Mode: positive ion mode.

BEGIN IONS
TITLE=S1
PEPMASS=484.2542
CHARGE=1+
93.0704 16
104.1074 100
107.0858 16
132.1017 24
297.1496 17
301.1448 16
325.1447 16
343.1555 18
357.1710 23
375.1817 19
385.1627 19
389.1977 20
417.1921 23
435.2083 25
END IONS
Ion formula C24H38NO9+; adduct and structure open. (p = 0.98). It comes off at 9.3 min.
Assigned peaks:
- 417.1921 = C23H29O7+ (loss of CH9NO2)
- 389.1977 = C22H29O6+ (loss of C2H9NO3)
- 375.1817 = C21H27O6+ (loss of C3H11NO3)
- 357.1710 = C21H25O5+ (loss of C3H13NO4)
- 107.0858 = C8H11+
- 93.0704 = C7H9+

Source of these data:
Source given for the study: environmental samples
MS platform: Q Exactive
Setting: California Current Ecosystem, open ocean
Extract: solid-phase extraction, PPL cartridge
Material: seawater dissolved organic matter
Dataset: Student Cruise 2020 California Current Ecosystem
